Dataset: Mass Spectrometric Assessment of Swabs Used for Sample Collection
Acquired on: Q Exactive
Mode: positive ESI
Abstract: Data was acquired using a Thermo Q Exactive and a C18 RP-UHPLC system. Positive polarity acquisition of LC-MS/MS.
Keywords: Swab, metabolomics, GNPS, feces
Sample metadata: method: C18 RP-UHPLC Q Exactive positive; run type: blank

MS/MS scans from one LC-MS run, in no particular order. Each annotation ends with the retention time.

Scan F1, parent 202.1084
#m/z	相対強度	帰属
68.050	2.62
79.029	4.94	C4H3N2+
93.045	6.26	C5H5N2+
119.060	2.89
120.056	17.15	C6H6N3+ (C4H6N2 lost)
121.064	3.20
134.071	3.12
161.082	100.00	C8H9N4+ (C2H3N lost)
162.087	3.58
179.093	12.60
202.109	13.24	precursor
Which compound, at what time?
Composition C10H12N5+; not identified further. Estimated probability 1.00. tR 582 s.

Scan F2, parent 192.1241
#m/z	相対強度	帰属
108.056	7.90	C5H6N3+ (C4H8N2 lost)
109.076	12.15	C6H9N2+ (C3H5N3 lost)
110.071	19.78	C5H8N3+ (C4H6N2 lost)
122.071	18.59	C6H8N3+ (C3H6N2 lost)
124.087	7.97	C6H10N3+ (C3H4N2 lost)
134.071	10.02	C7H8N3+ (C2H6N2 lost)
148.087	8.63	C8H10N3+ (CH4N2 lost)
149.082	100.00	C7H9N4+ (C2H5N lost)
150.089	13.00	C7H10N4+•
150.103	11.19	C8H12N3+ (CH2N2 lost)
151.098	16.35	C7H11N4+ (C2H3N lost)
173.082	7.94
175.098	7.28	C9H11N4+ (NH3 lost)
192.126	20.70	precursor
Identity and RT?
Composition C9H14N5+; not identified further. Estimated probability 0.99. tR 569 s.

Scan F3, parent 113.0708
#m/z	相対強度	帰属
54.034	9.78	C3H4N+ (C2H5NO lost)
70.065	3.52
71.061	13.13	C3H7N2+ (C2H2O lost)
83.060	100.00	C4H7N2+ (CH2O lost)
84.064	2.07
95.060	3.90
96.081	2.07
113.071	6.40	precursor
Annotation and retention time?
Composition C5H9N2O+; not identified further. Estimated probability 1.00. tR 558 s.
Possible structures for C5H8N2O [M+H]+ (probability): 2H-pyrimidin-1-ylmethanol, OCN1C=CC=NC1: 12%; N#CCCN1COC1 (in silico): 3%; not listed: 85%

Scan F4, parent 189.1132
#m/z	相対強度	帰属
66.034	14.64	C4H4N+
67.029	27.93	C3H3N2+
80.050	19.26	C5H6N+
106.053	6.82
107.060	93.31	C6H7N2+ (C4H6N2 lost)
108.056	9.95	C5H6N3+ (C5H7N lost)
124.087	15.49	C6H10N3+ (C4H3N lost)
147.067	12.05	C7H7N4+ (C3H6 lost)
147.079	10.44	C8H9N3+•
148.087	100.00	C8H10N3+ (C2H3N lost)
149.082	34.91	C7H9N4+ (C3H4 lost)
167.007	5.62
172.087	5.19	C10H10N3+ (NH3 lost)
189.113	63.13	precursor
Identity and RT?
Composition C10H13N4+; not identified further. Estimated probability 0.97. tR 583 s.

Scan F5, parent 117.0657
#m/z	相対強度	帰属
56.050	33.13	C3H6N+ (CH3NO2 lost)
57.045	10.71	C2H5N2+ (C2H4O2 lost)
59.061	8.67	C2H7N2+ (C2H2O2 lost)
59.073	9.45
60.045	23.14	C2H6NO+ (C2H3NO lost)
70.065	12.52
72.081	17.08
75.055	84.08	C2H7N2O+ (C2H2O lost)
76.040	18.07	C2H6NO2+ (C2H3N lost)
77.014	8.53
78.011	11.40
85.040	30.64	C3H5N2O+ (CH4O lost)
100.039	100.00	C4H6NO2+ (NH3 lost)
117.066	20.58	precursor
Identity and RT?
Likely formula C4H8N2O2 ([M+H]+, ion C4H9N2O2+). Estimated probability 0.89. tR 564 s.

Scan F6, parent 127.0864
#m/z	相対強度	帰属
58.066	30.35	C3H8N+ (C3H3NO lost)
59.061	66.80	C2H7N2+ (C4H4O lost)
60.045	6.14	C2H6NO+ (C4H5N lost)
68.050	14.77	C4H6N+ (C2H5NO lost)
69.034	23.57	C4H5O+ (C2H6N2 lost)
70.065	18.69	C4H8N+ (C2H3NO lost)
82.065	4.68	C5H8N+ (CH3NO lost)
85.040	8.25	C3H5N2O+ (C3H6 lost)
85.076	100.00	C4H9N2+ (C2H2O lost)
86.060	15.27	C4H8NO+ (C2H3N lost)
99.092	16.17	C5H11N2+ (CO lost)
109.076	13.70	C6H9N2+ (H2O lost)
111.092	33.67
127.087	79.79	precursor
Which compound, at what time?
Composition C6H11N2O+; not identified further. Estimated probability 1.00. tR 704 s.

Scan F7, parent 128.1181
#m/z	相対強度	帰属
58.066	9.05	C3H8N+ (C3H6N2 lost)
59.061	22.56	C2H7N2+ (C4H7N lost)
60.045	7.82
70.065	55.32	C4H8N+ (C2H6N2 lost)
83.060	6.00	C4H7N2+ (C2H7N lost)
85.040	4.63
85.076	34.13	C4H9N2+ (C2H5N lost)
86.060	9.72
87.055	3.28
87.092	12.22	C4H11N2+ (C2H3N lost)
100.087	3.43
111.092	100.00	C6H11N2+ (NH3 lost)
112.095	3.53
128.118	12.43	precursor
Annotation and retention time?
Composition C6H14N3+; not identified further. Estimated probability 1.00. tR 557 s.

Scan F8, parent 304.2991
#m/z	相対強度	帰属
51.961	3.17
80.050	22.23	C5H6N+
192.997	3.97
214.832	3.52
226.890	3.64
291.954	4.07
304.299	100.00	precursor
Annotation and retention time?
Composition C21H38N+; not identified further. Likely class: Pyridines and derivatives. Estimated probability 1.00. tR 699 s.

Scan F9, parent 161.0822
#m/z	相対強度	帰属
68.050	14.81	C4H6N+ (C4H3N3 lost)
79.029	30.62	C4H3N2+ (C4H6N2 lost)
80.037	8.12
81.045	5.65	C4H5N2+ (C4H4N2 lost)
93.045	23.41	C5H5N2+ (C3H4N2 lost)
119.048	3.99
120.056	100.00	C6H6N3+ (C2H3N lost)
121.064	63.57	C6H7N3+•
133.063	7.14
134.071	10.11	C7H8N3+ (HCN lost)
138.066	35.50
139.073	4.50
159.066	7.75
161.082	63.53	precursor
What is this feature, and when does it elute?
Composition C8H9N4+; not identified further. Estimated probability 1.00. tR 559 s.

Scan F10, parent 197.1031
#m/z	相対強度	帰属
96.056	16.96	C4H6N3+
107.085	5.34
110.071	18.74	C5H8N3+ (C3H5NO2 lost)
112.086	4.32	C5H10N3+ (C3H3NO2 lost)
113.082	88.57	C4H9N4+ (C4H4O2 lost)
133.101	4.84
135.117	7.14
137.082	47.78	C6H9N4+ (C2H4O2 lost)
138.066	6.17	C6H8N3O+ (C2H5NO lost)
151.098	12.92	C7H11N4+ (CH2O2 lost)
155.093	100.00	C6H11N4O+ (C2H2O lost)
179.093	61.62	C8H11N4O+ (H2O lost)
179.107	16.26
197.103	24.40	precursor
Annotation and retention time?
Likely formula C8H12N4O2 ([M+H]+, ion C8H13N4O2+). Estimated probability 0.97. tR 581 s.

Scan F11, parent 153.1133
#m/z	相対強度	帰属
70.065	6.51	C4H8N+ (C3H5N3 lost)
71.061	5.47	C3H7N2+ (C4H6N2 lost)
83.060	10.72	C4H7N2+ (C3H6N2 lost)
85.076	4.81	C4H9N2+ (C3H4N2 lost)
95.060	8.96	C5H7N2+ (C2H6N2 lost)
97.076	3.88
109.076	3.86
110.071	41.16	C5H8N3+ (C2H5N lost)
111.079	100.00
112.087	36.84	C5H10N3+ (C2H3N lost)
122.071	3.59
124.087	8.25	C6H10N3+ (CH3N lost)
136.087	12.36	C7H10N3+ (NH3 lost)
153.114	19.58	precursor
Which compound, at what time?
Composition C7H13N4+; not identified further. Estimated probability 1.00. tR 571 s.

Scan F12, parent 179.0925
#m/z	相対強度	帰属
68.050	5.33	C4H6N+
81.045	3.58
95.060	24.45	C5H7N2+ (C3H4N2O lost)
96.056	5.58	C4H6N3+ (C4H5NO lost)
97.040	2.26
110.071	5.17	C5H8N3+ (C3H3NO lost)
120.055	6.40	C6H6N3+ (C2H5NO lost)
122.071	2.85
136.087	3.34
137.082	100.00	C6H9N4+ (C2H2O lost)
138.066	2.95
138.086	3.52
161.082	3.74
179.093	14.61	precursor
Annotation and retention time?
Composition C8H11N4O+; not identified further. Estimated probability 1.00. tR 585 s.

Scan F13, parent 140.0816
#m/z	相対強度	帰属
57.045	7.18	C2H5N2+ (C4H5NO lost)
58.029	16.22	C2H4NO+ (C4H6N2 lost)
71.061	3.17
95.060	2.42
98.071	100.00	C4H8N3+ (C2H2O lost)
99.055	36.18	C4H7N2O+ (C2H3N lost)
99.091	2.13
116.972	2.65
122.071	61.82	C6H8N3+ (H2O lost)
123.075	2.24
140.082	74.71	precursor
Identity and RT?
Composition C6H10N3O+; not identified further. Likely class: Organonitrogen compounds. Estimated probability 1.00. tR 556 s.

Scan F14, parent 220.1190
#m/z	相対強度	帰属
80.948	32.40
89.113	7.96
96.055	8.79	C4H6N3+
98.072	7.95	C4H8N3+
110.071	10.83	C5H8N3+
112.087	8.48	C5H10N3+
136.087	13.87	C7H10N3+ (C3H4N2O lost)
137.082	69.48	C6H9N4+ (C4H5NO lost)
138.102	8.95	C7H12N3+ (C3H2N2O lost)
161.083	11.36	C8H9N4+ (C2H5NO lost)
177.113	10.12
178.109	100.00	C8H12N5+ (C2H2O lost)
179.093	89.36	C8H11N4O+ (C2H3N lost)
220.120	38.92	precursor
What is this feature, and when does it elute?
Composition C10H14N5O+; not identified further. Estimated probability 0.99. tR 559 s.
